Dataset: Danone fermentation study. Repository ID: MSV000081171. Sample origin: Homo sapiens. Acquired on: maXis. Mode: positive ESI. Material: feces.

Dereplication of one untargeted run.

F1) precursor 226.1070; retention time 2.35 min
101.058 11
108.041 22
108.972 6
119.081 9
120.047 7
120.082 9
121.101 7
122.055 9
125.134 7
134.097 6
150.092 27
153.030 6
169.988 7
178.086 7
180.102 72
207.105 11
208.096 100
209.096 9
Composition C11H16NO4+; not identified further.
Annotated peaks: m/z 121.101 C9H13+; m/z 178.086 C10H12NO2+; m/z 180.102 C10H14NO2+; m/z 208.096 C11H14NO3+

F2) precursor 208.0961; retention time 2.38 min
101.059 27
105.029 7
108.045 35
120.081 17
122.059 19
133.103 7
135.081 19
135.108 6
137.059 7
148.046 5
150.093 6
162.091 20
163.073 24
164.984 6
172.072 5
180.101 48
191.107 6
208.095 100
Composition C11H14NO3+; not identified further.
Annotated peaks: m/z 101.059 C5H9O2+; m/z 108.045 C6H6NO+; m/z 120.081 C8H10N+; m/z 122.059 C7H8NO+; m/z 135.081 C9H11O+; m/z 137.059 C8H9O2+; m/z 162.091 C10H12NO+; m/z 180.101 C10H14NO2+; m/z 208.095 C11H14NO3+ (precursor)

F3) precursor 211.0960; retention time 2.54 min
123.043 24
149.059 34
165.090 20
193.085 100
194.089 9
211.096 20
Likely formula C11H14O4 ([M+H]+, ion C11H15O4+).
Annotated peaks: m/z 123.043 C7H7O2+; m/z 149.059 C9H9O2+; m/z 165.090 C10H13O2+; m/z 193.085 C11H13O3+; m/z 211.096 C11H15O4+ (precursor)
Chance of each structure for C11H14O4 [M+H]+: 0.42 O=C(O)CCCCc1cc(O)cc(O)c1; 0.08 5-34DiHydroxyPhenylValeric acid, O=C(O)CCCCc1ccc(O)c(O)c1; 0.50 other

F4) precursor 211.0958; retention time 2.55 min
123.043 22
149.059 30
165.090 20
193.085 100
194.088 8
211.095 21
Composition C11H15O4+; not identified further.
Annotated peaks: m/z 123.043 C7H7O2+; m/z 149.059 C9H9O2+; m/z 165.090 C10H13O2+; m/z 193.085 C11H13O3+; m/z 211.095 C11H15O4+ (precursor)

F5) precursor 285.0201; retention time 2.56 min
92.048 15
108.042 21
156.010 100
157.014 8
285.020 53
[M+H]+ of C10H9ClN4O2S: Sulfachloropyridazine, Nc1ccc(S(=O)(=O)Nc2ccc(Cl)nn2)cc1. Likely class: Benzene and substituted derivatives.
Annotated peaks: m/z 92.048 C6H6N+ (*c1ccc(N)cc1); m/z 108.042 C4H4N4+•; m/z 156.010 C6H6NO2S+ (*S(=O)(=O)c1ccc(N)cc1); m/z 285.020 C10H10ClN4O2S+ (precursor)
Chance of each structure for C10H9ClN4O2S [M+H]+: 0.91 Sulfachloropyridazine, Nc1ccc(S(=O)(=O)Nc2ccc(Cl)nn2)cc1; 0.04 Sulfaclozine, Nc1ccc(S(=O)(=O)Nc2cncc(Cl)n2)cc1; 0.05 other

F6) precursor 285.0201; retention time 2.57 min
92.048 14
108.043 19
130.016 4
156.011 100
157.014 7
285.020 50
Neutral formula C10H9ClN4O2S ([M+H]+); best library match Sulfachloropyridazine, SMILES N(c1ccc(Cl)nn1)S(=O)(=O)c1ccc(N)cc1. The spectrum does not separate it from Sulfaclozine (Nc1ccc(S(=O)(=O)Nc2cncc(Cl)n2)cc1). (Benzenoids / Benzene and substituted derivatives).
Annotated peaks: m/z 92.048 C6H6N+; m/z 108.043 C4H4N4+•; m/z 130.016 C4H5ClN3+; m/z 156.011 C6H6NO2S+; m/z 285.020 C10H10ClN4O2S+ (precursor)

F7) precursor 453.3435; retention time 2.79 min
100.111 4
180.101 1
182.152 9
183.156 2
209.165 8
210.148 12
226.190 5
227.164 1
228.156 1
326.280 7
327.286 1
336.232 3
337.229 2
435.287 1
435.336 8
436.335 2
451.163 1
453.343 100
Composition C24H45N4O4+; not identified further. Likely class: Lactams.
Annotated peaks: m/z 100.111 C6H14N+; m/z 180.101 C10H14NO2+; m/z 209.165 C12H21N2O+; m/z 210.148 C12H20NO2+; m/z 226.190 C12H24N3O+; m/z 227.164 C13H23O3+; m/z 453.343 C24H45N4O4+ (precursor)

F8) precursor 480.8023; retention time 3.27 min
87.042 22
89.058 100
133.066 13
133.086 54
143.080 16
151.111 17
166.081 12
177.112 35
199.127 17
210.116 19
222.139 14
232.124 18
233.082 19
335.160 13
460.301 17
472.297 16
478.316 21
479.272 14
No confident match or formula.

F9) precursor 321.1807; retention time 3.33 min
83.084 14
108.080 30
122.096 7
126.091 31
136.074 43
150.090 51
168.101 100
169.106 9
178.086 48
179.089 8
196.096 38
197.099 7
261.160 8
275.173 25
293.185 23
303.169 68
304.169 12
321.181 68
Composition C17H25N2O4+; not identified further.
Annotated peaks: m/z 108.080 C7H10N+; m/z 122.096 C8H12N+; m/z 126.091 C7H12NO+; m/z 136.074 C8H10NO+; m/z 150.090 C9H12NO+; m/z 168.101 C9H14NO2+; m/z 178.086 C10H12NO2+; m/z 196.096 C10H14NO3+; m/z 293.185 C16H25N2O3+; m/z 303.169 C17H23N2O3+; m/z 321.181 C17H25N2O4+ (precursor)

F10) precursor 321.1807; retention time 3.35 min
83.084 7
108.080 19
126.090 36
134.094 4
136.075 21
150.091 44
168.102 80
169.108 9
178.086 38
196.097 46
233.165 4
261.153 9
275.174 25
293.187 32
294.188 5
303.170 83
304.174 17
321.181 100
Likely formula C17H24N2O4 ([M+H]+, ion C17H25N2O4+).
Annotated peaks: m/z 83.084 C6H11+; m/z 108.080 C7H10N+; m/z 126.090 C7H12NO+; m/z 136.075 C8H10NO+; m/z 150.091 C9H12NO+; m/z 168.102 C9H14NO2+; m/z 178.086 C10H12NO2+; m/z 196.097 C10H14NO3+; m/z 275.174 C16H23N2O2+; m/z 303.170 C17H23N2O3+; m/z 321.181 C17H25N2O4+ (precursor)

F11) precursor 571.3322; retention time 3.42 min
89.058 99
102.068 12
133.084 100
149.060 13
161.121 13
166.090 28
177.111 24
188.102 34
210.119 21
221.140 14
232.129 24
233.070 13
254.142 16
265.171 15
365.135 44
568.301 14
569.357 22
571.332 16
Not annotated.

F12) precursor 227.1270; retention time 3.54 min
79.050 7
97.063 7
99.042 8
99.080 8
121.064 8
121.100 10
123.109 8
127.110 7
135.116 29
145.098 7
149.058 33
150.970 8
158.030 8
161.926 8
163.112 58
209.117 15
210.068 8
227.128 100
Composition C12H19O4+; not identified further.
Annotated peaks: m/z 99.080 C6H11O+; m/z 121.064 C8H9O+; m/z 121.100 C9H13+; m/z 135.116 C10H15+; m/z 149.058 C9H9O2+; m/z 163.112 C11H15O+; m/z 209.117 C12H17O3+; m/z 227.128 C12H19O4+ (precursor)

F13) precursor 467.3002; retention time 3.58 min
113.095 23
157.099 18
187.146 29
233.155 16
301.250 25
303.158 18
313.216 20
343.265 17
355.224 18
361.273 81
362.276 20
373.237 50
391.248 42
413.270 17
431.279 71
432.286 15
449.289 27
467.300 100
Composition C26H43O7+; not identified further.
Annotated peaks: m/z 113.095 C7H13O+; m/z 301.250 C21H33O+; m/z 355.224 C23H31O3+; m/z 361.273 C23H37O3+; m/z 373.237 C23H33O4+; m/z 431.279 C26H39O5+; m/z 432.286 C26H40O5+•; m/z 449.289 C26H41O6+; m/z 467.300 C26H43O7+ (precursor)

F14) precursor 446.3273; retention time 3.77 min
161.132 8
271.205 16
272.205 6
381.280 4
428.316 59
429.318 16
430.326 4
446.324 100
Composition C27H44NO4+; not identified further. Likely class: Steroids and steroid derivatives.
Annotated peaks: m/z 161.132 C12H17+; m/z 271.205 C19H27O+; m/z 428.316 C27H42NO3+; m/z 446.324 C27H44NO4+ (precursor)

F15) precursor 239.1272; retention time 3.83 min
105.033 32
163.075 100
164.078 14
Likely formula C13H18O4 ([M+H]+, ion C13H19O4+). Likely class: Benzene and substituted derivatives.
Annotated peaks: m/z 105.033 C7H5O+; m/z 163.075 C10H11O2+
Chance of each structure for C13H18O4 [M+H]+: 0.30 1-(2-hydroxypropoxy)propan-2-yl benzoate, CC(O)COCC(C)OC(=O)c1ccccc1; 0.12 3-(3-hydroxypropoxy)propyl benzoate, O=C(OCCCOCCCO)c1ccccc1; 0.06 2-(2-hydroxypropoxy)propyl benzoate, CC(O)COC(C)COC(=O)c1ccccc1; 0.06 1-(1-hydroxypropan-2-yloxy)propan-2-yl benzoate, CC(CO)OCC(C)OC(=O)c1ccccc1; 0.03 2-(1-hydroxypropan-2-yloxy)propyl benzoate, CC(CO)OC(C)COC(=O)c1ccccc1; 0.43 other

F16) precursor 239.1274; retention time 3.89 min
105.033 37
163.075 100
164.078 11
Likely formula C13H18O4 ([M+H]+, ion C13H19O4+). Likely class: Benzene and substituted derivatives.
Annotated peaks: m/z 105.033 C7H5O+; m/z 163.075 C10H11O2+
Chance of each structure for C13H18O4 [M+H]+: 0.30 1-(2-hydroxypropoxy)propan-2-yl benzoate, CC(O)COCC(C)OC(=O)c1ccccc1; 0.12 3-(3-hydroxypropoxy)propyl benzoate, O=C(OCCCOCCCO)c1ccccc1; 0.06 2-(2-hydroxypropoxy)propyl benzoate, CC(O)COC(C)COC(=O)c1ccccc1; 0.06 1-(1-hydroxypropan-2-yloxy)propan-2-yl benzoate, CC(CO)OCC(C)OC(=O)c1ccccc1; 0.03 2-(1-hydroxypropan-2-yloxy)propyl benzoate, CC(CO)OC(C)COC(=O)c1ccccc1; 0.43 other

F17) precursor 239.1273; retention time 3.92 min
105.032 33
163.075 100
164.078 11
Likely formula C13H18O4 ([M+H]+, ion C13H19O4+). Likely class: Benzene and substituted derivatives.
Annotated peaks: m/z 105.032 C7H5O+; m/z 163.075 C10H11O2+
Chance of each structure for C13H18O4 [M+H]+: 0.30 1-(2-hydroxypropoxy)propan-2-yl benzoate, CC(O)COCC(C)OC(=O)c1ccccc1; 0.12 3-(3-hydroxypropoxy)propyl benzoate, O=C(OCCCOCCCO)c1ccccc1; 0.06 2-(2-hydroxypropoxy)propyl benzoate, CC(O)COC(C)COC(=O)c1ccccc1; 0.06 1-(1-hydroxypropan-2-yloxy)propan-2-yl benzoate, CC(CO)OCC(C)OC(=O)c1ccccc1; 0.03 2-(1-hydroxypropan-2-yloxy)propyl benzoate, CC(CO)OC(C)COC(=O)c1ccccc1; 0.43 other

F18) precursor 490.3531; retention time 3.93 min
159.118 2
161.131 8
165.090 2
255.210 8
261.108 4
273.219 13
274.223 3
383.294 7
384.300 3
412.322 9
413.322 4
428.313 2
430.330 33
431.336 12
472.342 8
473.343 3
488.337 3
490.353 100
Likely formula C29H47NO5 ([M+H]+, ion C29H48NO5+). Likely class: Steroids and steroid derivatives.
Annotated peaks: m/z 161.131 C12H17+; m/z 165.090 C10H13O2+; m/z 255.210 C19H27+; m/z 273.219 C19H29O+; m/z 383.294 C26H39O2+; m/z 428.313 C27H42NO3+; m/z 430.330 C27H44NO3+; m/z 472.342 C29H46NO4+; m/z 490.353 C29H48NO5+ (precursor)
Chance of each structure for C29H47NO5 [M+H]+: 0.15 CC(=O)OC1CC(CO)CNC12OC1CC3C4CCC5CC(O)CCC5(C)C4CCC3(C)C1C2C (in silico); 0.03 CC(=O)OC1CCC2(C)C(CCC3C2CCC2(C)C3CC3OC4(NCC(CO)CC4O)C(C)C32)C1 (in silico); 0.82 other

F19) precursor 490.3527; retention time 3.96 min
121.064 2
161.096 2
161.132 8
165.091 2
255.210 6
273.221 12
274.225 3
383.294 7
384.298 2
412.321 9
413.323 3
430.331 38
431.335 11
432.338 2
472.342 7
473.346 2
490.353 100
Likely formula C29H47NO5 ([M+H]+, ion C29H48NO5+). Likely class: Steroids and steroid derivatives.
Annotated peaks: m/z 121.064 C8H9O+; m/z 161.096 C11H13O+; m/z 161.132 C12H17+; m/z 165.091 C10H13O2+; m/z 255.210 C19H27+; m/z 383.294 C26H39O2+; m/z 430.331 C27H44NO3+; m/z 490.353 C29H48NO5+ (precursor)
Chance of each structure for C29H47NO5 [M+H]+: 0.15 CC(=O)OC1CC(CO)CNC12OC1CC3C4CCC5CC(O)CCC5(C)C4CCC3(C)C1C2C (in silico); 0.03 CC(=O)OC1CCC2(C)C(CCC3C2CCC2(C)C3CC3OC4(NCC(CO)CC4O)C(C)C32)C1 (in silico); 0.82 other

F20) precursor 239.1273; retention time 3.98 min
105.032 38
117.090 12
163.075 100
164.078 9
Likely formula C13H18O4 ([M+H]+, ion C13H19O4+). Likely class: Benzene and substituted derivatives.
Annotated peaks: m/z 105.032 C7H5O+; m/z 117.090 C6H13O2+; m/z 163.075 C10H11O2+
Chance of each structure for C13H18O4 [M+H]+: 0.30 1-(2-hydroxypropoxy)propan-2-yl benzoate, CC(O)COCC(C)OC(=O)c1ccccc1; 0.12 3-(3-hydroxypropoxy)propyl benzoate, O=C(OCCCOCCCO)c1ccccc1; 0.06 2-(2-hydroxypropoxy)propyl benzoate, CC(O)COC(C)COC(=O)c1ccccc1; 0.06 1-(1-hydroxypropan-2-yloxy)propan-2-yl benzoate, CC(CO)OCC(C)OC(=O)c1ccccc1; 0.03 2-(1-hydroxypropan-2-yloxy)propyl benzoate, CC(CO)OC(C)COC(=O)c1ccccc1; 0.43 other

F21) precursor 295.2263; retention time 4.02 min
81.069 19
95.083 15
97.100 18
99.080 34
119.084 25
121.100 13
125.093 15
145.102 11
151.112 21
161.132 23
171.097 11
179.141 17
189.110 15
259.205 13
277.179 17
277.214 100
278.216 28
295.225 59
Composition C18H31O3+; not identified further.
Annotated peaks: m/z 81.069 C6H9+; m/z 99.080 C6H11O+; m/z 121.100 C9H13+; m/z 151.112 C10H15O+; m/z 161.132 C12H17+; m/z 259.205 C18H27O+; m/z 277.214 C18H29O2+; m/z 295.225 C18H31O3+ (precursor)

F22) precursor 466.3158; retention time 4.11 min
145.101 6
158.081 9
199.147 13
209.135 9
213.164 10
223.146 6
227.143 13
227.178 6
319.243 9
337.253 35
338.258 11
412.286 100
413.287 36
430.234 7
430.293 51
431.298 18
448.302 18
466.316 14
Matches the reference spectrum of glycocholic acid. Formula C26H43NO6, ion [M+H]+, structure C1C2C(C(O)CC3CC(O)CCC32C)C2CCC(C(C)CCC(=O)NCC(=O)O)C2(C)C1O. (Lipids and lipid-like molecules > Steroids and steroid derivatives).
Annotated peaks: m/z 158.081 C7H12NO3+ (*C(C)CCC(=O)NCC(=O)O); m/z 199.147 C15H19+; m/z 227.178 C17H23+; m/z 430.293 C26H40NO4+; m/z 448.302 C26H42NO5+; m/z 466.316 C26H44NO6+ (precursor)

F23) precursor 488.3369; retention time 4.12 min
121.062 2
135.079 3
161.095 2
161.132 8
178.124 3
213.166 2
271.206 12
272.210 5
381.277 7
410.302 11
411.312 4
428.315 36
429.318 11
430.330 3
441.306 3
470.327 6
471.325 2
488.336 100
Likely formula C29H45NO5 ([M+H]+, ion C29H46NO5+). Likely class: Steroids and steroid derivatives.
Annotated peaks: m/z 135.079 C9H11O+; m/z 161.095 C11H13O+; m/z 161.132 C12H17+; m/z 381.277 C26H37O2+; m/z 410.302 C27H40NO2+; m/z 411.312 C27H41NO2+•; m/z 428.315 C27H42NO3+; m/z 430.330 C27H44NO3+; m/z 488.336 C29H46NO5+ (precursor)

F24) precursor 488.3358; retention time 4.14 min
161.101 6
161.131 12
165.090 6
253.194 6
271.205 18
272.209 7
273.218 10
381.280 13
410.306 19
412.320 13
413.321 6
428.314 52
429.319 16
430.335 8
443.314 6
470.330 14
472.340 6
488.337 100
Likely formula C29H45NO5 ([M+H]+, ion C29H46NO5+). Likely class: Steroids and steroid derivatives.
Annotated peaks: m/z 161.131 C12H17+; m/z 165.090 C10H13O2+; m/z 253.194 C19H25+; m/z 271.205 C19H27O+; m/z 412.320 C27H42NO2+; m/z 428.314 C27H42NO3+; m/z 443.314 C28H43O4+; m/z 488.337 C29H46NO5+ (precursor)

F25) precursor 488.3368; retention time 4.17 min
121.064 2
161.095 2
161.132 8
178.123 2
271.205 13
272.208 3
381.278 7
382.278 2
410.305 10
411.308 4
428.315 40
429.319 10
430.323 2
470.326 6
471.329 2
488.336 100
Likely formula C29H45NO5 ([M+H]+, ion C29H46NO5+). Likely class: Steroids and steroid derivatives.
Annotated peaks: m/z 121.064 C8H9O+; m/z 161.095 C11H13O+; m/z 161.132 C12H17+; m/z 178.123 C11H16NO+; m/z 271.205 C19H27O+; m/z 381.278 C26H37O2+; m/z 428.315 C27H42NO3+; m/z 488.336 C29H46NO5+ (precursor)

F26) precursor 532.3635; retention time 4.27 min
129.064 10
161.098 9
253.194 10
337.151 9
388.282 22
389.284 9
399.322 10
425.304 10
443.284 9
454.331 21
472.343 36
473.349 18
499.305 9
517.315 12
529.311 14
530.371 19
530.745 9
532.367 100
Unknown.

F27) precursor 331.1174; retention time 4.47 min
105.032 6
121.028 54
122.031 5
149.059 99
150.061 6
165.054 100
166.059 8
Likely formula C18H18O6 ([M+H]+, ion C18H19O6+). Likely class: Benzene and substituted derivatives.
Annotated peaks: m/z 105.032 C7H5O+; m/z 121.028 C7H5O2+; m/z 149.059 C9H9O2+; m/z 165.054 C9H9O3+
Chance of each structure for C18H18O6 [M+H]+: 0.15 O=C(OCCOCCOC(=O)c1ccc(O)cc1)c1ccccc1 (in silico); 0.03 O=C(OCCOCCOC(=O)c1ccccc1O)c1ccccc1 (in silico); 0.82 other

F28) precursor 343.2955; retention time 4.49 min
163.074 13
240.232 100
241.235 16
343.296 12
Composition C19H39N2O3+; not identified further. Likely class: Carboxylic acids and derivatives.
Annotated peaks: m/z 163.074 C10H11O2+; m/z 240.232 C15H30NO+; m/z 343.296 C19H39N2O3+ (precursor)

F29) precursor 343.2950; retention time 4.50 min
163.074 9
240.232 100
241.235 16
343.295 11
Composition C19H39N2O3+; not identified further. Likely class: Carboxylic acids and derivatives.
Annotated peaks: m/z 163.074 C10H11O2+; m/z 240.232 C15H30NO+; m/z 343.295 C19H39N2O3+ (precursor)
